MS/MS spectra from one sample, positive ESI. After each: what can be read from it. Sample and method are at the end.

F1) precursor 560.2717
medium (10-50%)	93.070 [C7H9+]	121.102 [C9H13+]	147.044 [C9H7O2+]	197.081 [C10H13O4+]
strong (above 50% of base peak)	107.086 [C8H11+]	111.081 [C7H11O+]	137.060 [C8H9O2+]	167.107 [C10H15O2+]	179.070 [C10H11O3+]	185.117 [C10H17O3+]
Assignment: Ion C26H42NO12+, likely [M+NH4]+ of C26H38O12; structure open. (p = 0.99). Retention time: 4.8 min.

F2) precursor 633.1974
medium (10-50%)	123.045 [C7H7O2+]	135.044 [C8H7O2+]	205.086 [C12H13O3+]	273.076 [C15H13O5+]	283.060 [C16H11O5+]	301.072 [C16H13O6+]	343.117 [C19H19O6+]
strong (above 50% of base peak)	139.039 [C7H7O3+]	163.039 [C9H7O3+]	181.086 [C10H13O3+]
Assignment: Ion C34H33O12+, likely [M+H]+ of C34H32O12; structure open. (p = 0.96). Retention time: 4.8 min.

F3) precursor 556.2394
medium (10-50%)	153.055 [C8H9O3+]	175.076 [C11H11O2+]	187.076 [C12H11O2+]	217.086 [C13H13O3+]	291.102 [C19H15O3+]	311.128	323.128
strong (above 50% of base peak)	137.060 [C8H9O2+]	189.091 [C12H13O2+]	341.138
Assignment: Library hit: COc1cc(C(O)C2COC(c3ccc(OC4OC(CO)C(O)C(O)C4O)c(OC)c3)C2CO)ccc1O; C26H34O12; [M+NH4]+. A positional isomer or stereoisomer could give the same spectrum. Retention time: 3.8 min.

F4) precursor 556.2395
medium (10-50%)	157.065 [C11H9O+]	175.076 [C11H11O2+]	187.075 [C12H11O2+]	217.086 [C13H13O3+]	291.101 [C19H15O3+]	311.128	323.128
strong (above 50% of base peak)	137.060 [C8H9O2+]	189.091 [C12H13O2+]	341.139
Assignment: Level 2: C26H34O12 | [M+NH4]+ | COc1cc(C(O)C2COC(c3ccc(OC4OC(CO)C(O)C(O)C4O)c(OC)c3)C2CO)ccc1O No standard was run, so an isomer is possible. Retention time: 3.9 min.

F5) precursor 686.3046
weak (below 10%)	137.060 [C8H9O2+]	163.075 [C10H11O2+]
medium (10-50%)	85.029 [C4H5O2+]	151.076 [C9H11O2+]	177.091 [C11H13O2+]	219.102 [C13H15O3+]	287.128 [C17H19O4+]	313.144 [C19H21O4+]	343.155 [C20H23O5+]
strong (above 50% of base peak)	331.154 [C19H23O5+]
Assignment: Ion C32H48NO15+, likely [M+NH4]+ of C32H44O15; structure open. Likely class: 2-arylbenzofuran flavonoids. (p = 1.00). Retention time: 4.3 min.
Possible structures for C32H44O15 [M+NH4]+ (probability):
COc1cc(C2Oc3c(OC)cc(CCCO)cc3C2COC2OC(COC3OC(C)C(O)C(O)C3O)C(O)C(O)C2O)ccc1O (0.11)
COc1cc(C2Oc3c(OC)cc(CCCOC4OC(CO)C(O)C(O)C4O)cc3C2COC2OC(C)C(O)C(O)C2O)ccc1O (0.05)
COc1cc(C2Oc3c(OC)cc(CCCO)cc3C2COC2OC(CO)C(O)C(O)C2O)ccc1OC1OC(C)C(O)C(O)C1O (in silico) (0.05)
other (0.79)

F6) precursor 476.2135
medium (10-50%)	85.029 [C4H5O2+]	87.045 [C4H7O2+]	97.029 [C5H5O2+]	149.060 [C9H9O2+]	150.076 [C5H12NO4+]	207.102
strong (above 50% of base peak)	107.050 [C7H7O+]	115.039 [C5H7O3+]	133.050 [C5H9O4+]	165.091
Assignment: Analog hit: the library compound | CC(CCc1ccc(O)cc1)OC1OC(COC2OCC(O)(CO)C2O)C(O)C(O)C1O | [M+NH4]+ | delta -2.0157 | -H2. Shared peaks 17, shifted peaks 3. That gives C21H30O11 ([M+NH4]+). The formula is firmer than the structure. Retention time: 3.9 min.

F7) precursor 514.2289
weak (below 10%)	147.044 [C9H7O2+]	151.075 [C9H11O2+]	162.068	299.128
medium (10-50%)	131.049 [C9H7O+]	137.060 [C8H9O2+]	175.076 [C11H11O2+]	193.086 [C11H13O3+]	317.139 [C18H21O5+]
strong (above 50% of base peak)	163.075 [C10H11O2+]
Assignment: Ion C24H36NO11+, likely [M+NH4]+ of C24H32O11; structure open. Likely class: Lignan glycosides. (p = 0.99). Retention time: 4.0 min.

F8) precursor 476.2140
weak (below 10%)	85.029 [C4H5O2+]
medium (10-50%)	87.045 [C4H7O2+]	97.029 [C5H5O2+]	133.050 [C5H9O4+]	149.060 [C9H9O2+]	150.076 [C5H12NO4+]	207.102
strong (above 50% of base peak)	107.050 [C7H7O+]	115.039 [C5H7O3+]	165.091
Assignment: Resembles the [M+NH4]+ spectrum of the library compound (CC(CCc1ccc(O)cc1)OC1OC(COC2OCC(O)(CO)C2O)C(O)C(O)C1O, m/z 478.2283); the precursor differs by -H2. 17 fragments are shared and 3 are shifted. Likely C21H30O11, observed as [M+NH4]+. The scaffold is a hypothesis. Retention time: 3.9 min.

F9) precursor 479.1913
weak (below 10%)	297.113 [C18H17O4+]	299.128 [C18H19O4+]
medium (10-50%)	131.049 [C9H7O+]	137.060 [C8H9O2+]	147.044 [C9H7O2+]	175.076 [C11H11O2+]	193.086 [C11H13O3+]	317.139 [C18H21O5+]
strong (above 50% of base peak)	163.075 [C10H11O2+]	317.065 [C16H13O7+]
Assignment: Composition C24H31O10+; not identified further. (p = 0.97). Retention time: 4.0 min.

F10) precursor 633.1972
medium (10-50%)	283.060 [C16H11O5+]	301.107 [C17H17O5+]	329.102 [C18H17O6+]	341.102 [C19H17O6+]	343.117 [C19H19O6+]	463.138 [C26H23O8+]
strong (above 50% of base peak)	139.039 [C7H7O3+]	163.039 [C9H7O3+]	181.086 [C10H13O3+]	301.071 [C16H13O6+]
Assignment: Ion C34H33O12+, likely [M+H]+ of C34H32O12; structure open. (p = 0.97). Retention time: 4.7 min.

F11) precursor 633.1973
medium (10-50%)	123.044 [C7H7O2+]	135.044 [C8H7O2+]	283.060 [C16H11O5+]	301.071 [C16H13O6+]	301.107 [C17H17O5+]	329.102 [C18H17O6+]	343.117 [C19H19O6+]
strong (above 50% of base peak)	139.039 [C7H7O3+]	163.039 [C9H7O3+]	181.086 [C10H13O3+]
Assignment: Ion C34H33O12+, likely [M+H]+ of C34H32O12; structure open. (p = 0.97). Retention time: 4.8 min.

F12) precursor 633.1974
medium (10-50%)	123.044 [C7H7O2+]	135.044 [C8H7O2+]	205.086 [C12H13O3+]	273.076 [C15H13O5+]	301.072 [C16H13O6+]	315.123 [C18H19O5+]	343.118 [C19H19O6+]
strong (above 50% of base peak)	139.039 [C7H7O3+]	163.039 [C9H7O3+]	181.086 [C10H13O3+]
Assignment: Ion C34H33O12+, likely [M+H]+ of C34H32O12; structure open. (p = 0.96). Retention time: 4.7 min.

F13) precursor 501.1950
weak (below 10%)	207.066
medium (10-50%)	207.099 [C10H16NaO3+]
strong (above 50% of base peak)	317.084 [C11H18NaO9+]	501.194 [precursor]
Assignment: Composition C21H34NaO12+; not identified further. (p = 0.91). Retention time: 4.7 min.

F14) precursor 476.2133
medium (10-50%)	85.029 [C4H5O2+]	87.045 [C4H7O2+]	97.029 [C5H5O2+]	150.076 [C5H12NO4+]	207.102 [C12H15O3+]
strong (above 50% of base peak)	107.050 [C7H7O+]	115.039 [C5H7O3+]	133.050 [C5H9O4+]	149.060 [C9H9O2+]	165.091 [C10H13O2+]
Assignment: Composition C21H34NO11+; not identified further. Likely class: Organooxygen compounds. (p = 1.00). Retention time: 4.0 min.

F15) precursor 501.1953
medium (10-50%)	207.099 [C10H16NaO3+]
strong (above 50% of base peak)	317.084 [C11H18NaO9+]	501.194 [precursor]
Assignment: Composition C21H34NaO12+; not identified further. (p = 0.91). Retention time: 4.6 min.

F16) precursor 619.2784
weak (below 10%)	464.184 [C23H23FN7O3+]
medium (10-50%)	301.119	398.171	571.254 [C30H33N7O5+•]	589.267 [C30H34FN8O4+]
strong (above 50% of base peak)	261.087	434.171 [C24H24N3O5+]	452.182 [C25H22N7O2+]	482.193 [C26H24N7O3+]	619.279 [precursor]
Assignment: Precursor ion composition C31H36FN8O5+; no structure assigned. Retention time: 5.0 min.

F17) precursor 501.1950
medium (10-50%)	207.099 [C10H16NaO3+]
strong (above 50% of base peak)	317.084 [C11H18NaO9+]	501.194 [precursor]
Assignment: Ion C21H34NaO12+, likely [M+Na]+ of C21H34O12; structure open. (p = 0.99). Retention time: 4.7 min.
Possible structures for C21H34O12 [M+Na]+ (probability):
CC(C)(O)C1CC=C(C(=O)OC2OC(COC3OCC(O)C(O)C3O)C(O)C(O)C2O)CC1 (0.16)
other (0.84)

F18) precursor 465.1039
weak (below 10%)	71.050	127.039 [C6H7O3+]	303.122	317.085	447.163
medium (10-50%)	85.029 [C4H5O2+]	319.045
strong (above 50% of base peak)	303.050 [C15H11O7+]
Assignment: Hyperoside, C21H20O12, [M+H]+, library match (level 2). SMILES O=c1c(OC2OC(CO)C(O)C(O)C2O)c(-c2ccc(O)c(O)c2)oc2cc(O)cc(O)c12 Could also be Isoquercitroside (O=c1c(OC2OC(C(O)CO)C(O)C2O)c(-c2ccc(O)c(O)c2)oc2cc(O)cc(O)c12). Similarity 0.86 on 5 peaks. Retention time: 4.6 min.

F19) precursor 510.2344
weak (below 10%)	60.045	71.050 [C4H7O+]	175.076 [C11H11O2+]
medium (10-50%)	85.029 [C4H5O2+]	129.055 [C6H9O3+]	137.060 [C8H9O2+]	151.076 [C9H11O2+]	163.075 [C10H11O2+]	299.128 [C18H19O4+]
strong (above 50% of base peak)	317.139 [C18H21O5+]
Assignment: Composition C25H36NO10+; not identified further. (p = 1.00). Retention time: 4.3 min.

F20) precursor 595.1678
weak (below 10%)	127.039 [C6H7O3+]	129.055 [C6H9O3+]	139.039	271.060 [C15H11O5+]	433.115
medium (10-50%)	71.050 [C4H7O+]	85.029 [C4H5O2+]	449.108 [C21H21O11+]
strong (above 50% of base peak)	287.055 [C15H11O6+]
Assignment: Composition C27H31O15+; not identified further. Likely class: Flavonoids. (p = 1.00). Retention time: 3.9 min.

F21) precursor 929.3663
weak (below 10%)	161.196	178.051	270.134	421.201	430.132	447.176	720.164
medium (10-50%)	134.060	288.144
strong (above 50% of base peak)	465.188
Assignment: Unassigned. Retention time: 5.2 min.

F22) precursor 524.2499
medium (10-50%)	71.050 [C4H7O+]	85.029 [C4H5O2+]	129.055 [C6H9O3+]	137.060 [C8H9O2+]	151.076 [C9H11O2+]	177.091 [C11H13O2+]	189.091	287.128 [C17H19O4+]	313.144 [C19H21O4+]
strong (above 50% of base peak)	331.154 [C19H23O5+]
Assignment: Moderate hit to Icariside E4, COc1cc(C2Oc3c(OC)cc(CCCO)cc3C2CO)ccc1OC1OC(C)C(O)C(O)C1O; C26H34O10 as [M+NH4]+. The formula is firmer than the structure. Class: 2-arylbenzofuran flavonoids. Retention time: 4.9 min.

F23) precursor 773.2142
weak (below 10%)	85.029
medium (10-50%)	611.161 [C27H31O16+]
strong (above 50% of base peak)	287.055 [C15H11O6+]	449.108 [C21H21O11+]
Assignment: Composition C33H41O21+; not identified further. Likely class: Flavonoids. (p = 1.00). Retention time: 3.9 min.

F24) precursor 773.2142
medium (10-50%)	287.055 [C15H11O6+]	611.162 [C27H31O16+]
strong (above 50% of base peak)	449.108 [C21H21O11+]
Assignment: Composition C33H41O21+; not identified further. Likely class: Flavonoids. (p = 1.00). Retention time: 3.9 min.

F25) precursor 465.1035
medium (10-50%)	71.050 [C4H7O+]	85.029 [C4H5O2+]	129.055 [C6H9O3+]	303.050 [C15H11O7+]
strong (above 50% of base peak)	319.045 [C15H11O8+]
Assignment: Level 2: Myricitrin | C21H20O12 | [M+H]+ | CC1OC(Oc2c(-c3cc(O)c(O)c(O)c3)oc3cc(O)cc(O)c3c2=O)C(O)C(O)C1O Regioisomers cannot be ruled out by MS2. Retention time: 4.6 min.

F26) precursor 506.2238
medium (10-50%)	87.045 [C4H7O2+]	97.029 [C5H5O2+]	150.076 [C5H12NO4+]	179.071 [C10H11O3+]	191.107 [C12H15O2+]	195.102 [C11H15O3+]	273.112 [C16H17O4+]
strong (above 50% of base peak)	115.039 [C5H7O3+]	133.050 [C5H9O4+]	137.060 [C8H9O2+]
Assignment: Ion C22H36NO12+, likely [M+NH4]+ of C22H32O12; structure open. (p = 0.99). Retention time: 4.0 min.

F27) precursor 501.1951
weak (below 10%)	207.068
medium (10-50%)	207.099 [C10H16NaO3+]
strong (above 50% of base peak)	317.084 [C11H18NaO9+]	501.194 [precursor]
Assignment: Ion C21H34NaO12+, likely [M+Na]+ of C21H34O12; structure open. (p = 0.98). Retention time: 4.7 min.
Possible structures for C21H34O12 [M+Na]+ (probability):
CC(C)(O)C1CC=C(C(=O)OC2OC(COC3OCC(O)C(O)C3O)C(O)C(O)C2O)CC1 (0.16)
other (0.84)

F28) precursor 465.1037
weak (below 10%)	303.050	361.056 [C17H13O9+]
medium (10-50%)	71.050 [C4H7O+]	85.029 [C4H5O2+]	129.055 [C6H9O3+]
strong (above 50% of base peak)	319.045 [C15H11O8+]
Assignment: [M+H]+ of Myricitrin (C21H20O12); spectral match. CC1OC(Oc2c(-c3cc(O)c(O)c(O)c3)oc3cc(O)cc(O)c3c2=O)C(O)C(O)C1O Regioisomers cannot be ruled out by MS2. Compound class: Phenylpropanoids and polyketides > Flavonoids. Retention time: 4.6 min.

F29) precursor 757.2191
weak (below 10%)	85.029
medium (10-50%)	595.166 [C27H31O15+]
strong (above 50% of base peak)	271.060 [C15H11O5+]	433.113 [C21H21O10+]
Assignment: Composition C33H41O20+; not identified further. (p = 1.00). Retention time: 3.8 min.

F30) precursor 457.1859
medium (10-50%)	111.045 [C6H7O2+]	131.049 [C9H7O+]	161.060 [C10H9O2+]	163.076 [C10H11O2+]	285.112 [C17H17O4+]	311.128 [C19H19O4+]	315.122 [C18H19O5+]	323.128 [C20H19O4+]
strong (above 50% of base peak)	137.060 [C8H9O2+]	297.113 [C18H17O4+]
Assignment: Composition C25H29O8+; not identified further. (p = 0.93). Retention time: 4.2 min.

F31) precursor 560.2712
medium (10-50%)	93.070 [C7H9+]	121.101 [C9H13+]	147.044 [C9H7O2+]	197.081 [C10H13O4+]
strong (above 50% of base peak)	107.086 [C8H11+]	111.081 [C7H11O+]	137.060 [C8H9O2+]	167.107 [C10H15O2+]	179.070 [C10H11O3+]	185.117 [C10H17O3+]
Assignment: Ion C26H42NO12+, likely [M+NH4]+ of C26H38O12; structure open. (p = 0.99). Retention time: 4.8 min.

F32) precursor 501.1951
medium (10-50%)	207.099 [C10H16NaO3+]
strong (above 50% of base peak)	317.085 [C11H18NaO9+]	501.194 [precursor]
Assignment: Composition C21H34NaO12+; not identified further. (p = 0.91). Retention time: 4.7 min.

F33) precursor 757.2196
weak (below 10%)	85.029	145.050	565.157
medium (10-50%)	433.114 [C21H21O10+]	595.166 [C27H31O15+]
strong (above 50% of base peak)	271.060 [C15H11O5+]
Assignment: Composition C33H41O20+; not identified further. (p = 1.00). Retention time: 3.8 min.

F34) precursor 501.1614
medium (10-50%)	369.118 [C17H21O9+]
strong (above 50% of base peak)	207.065 [C11H11O4+]
Assignment: Composition C22H29O13+; not identified further. (p = 0.92). Retention time: 4.2 min.

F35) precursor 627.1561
weak (below 10%)	127.039	129.055 [C6H9O3+]	145.050	303.050	495.114
medium (10-50%)	71.050 [C4H7O+]	85.029 [C4H5O2+]	333.061	481.098 [C21H21O13+]
strong (above 50% of base peak)	319.045 [C15H11O8+]
Assignment: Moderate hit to myricetin-3-rutinoside, CC1OC(OCC2OC(Oc3c(-c4cc(O)c(O)c(O)c4)oc4cc(O)cc(O)c4c3=O)C(O)C(O)C2O)C(O)C(O)C1O; C27H30O17 as [M+H]+. The formula is firmer than the structure. Class: Phenylpropanoids and polyketides / Flavonoids. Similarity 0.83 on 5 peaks. Retention time: 4.2 min.

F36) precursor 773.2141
medium (10-50%)	287.055 [C15H11O6+]	611.161 [C27H31O16+]
strong (above 50% of base peak)	449.108 [C21H21O11+]
Assignment: Composition C33H41O21+; not identified further. Likely class: Flavonoids. (p = 1.00). Retention time: 3.9 min.

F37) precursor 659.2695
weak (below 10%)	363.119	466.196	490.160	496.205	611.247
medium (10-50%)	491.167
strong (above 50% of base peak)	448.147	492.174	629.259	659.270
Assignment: Not annotated. Retention time: 5.0 min.

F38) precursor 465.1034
medium (10-50%)	71.050 [C4H7O+]	85.029 [C4H5O2+]	129.055 [C6H9O3+]	303.050 [C15H11O7+]
strong (above 50% of base peak)	319.045 [C15H11O8+]
Assignment: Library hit: Myricitrin; C21H20O12; [M+H]+; CC1OC(Oc2c(-c3cc(O)c(O)c(O)c3)oc3cc(O)cc(O)c3c2=O)C(O)C(O)C1O. No standard was run, so an isomer is possible. Retention time: 4.5 min.

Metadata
Species: Juniperus horizontalis
Acquired on: Orbitrap Fusion
Sample: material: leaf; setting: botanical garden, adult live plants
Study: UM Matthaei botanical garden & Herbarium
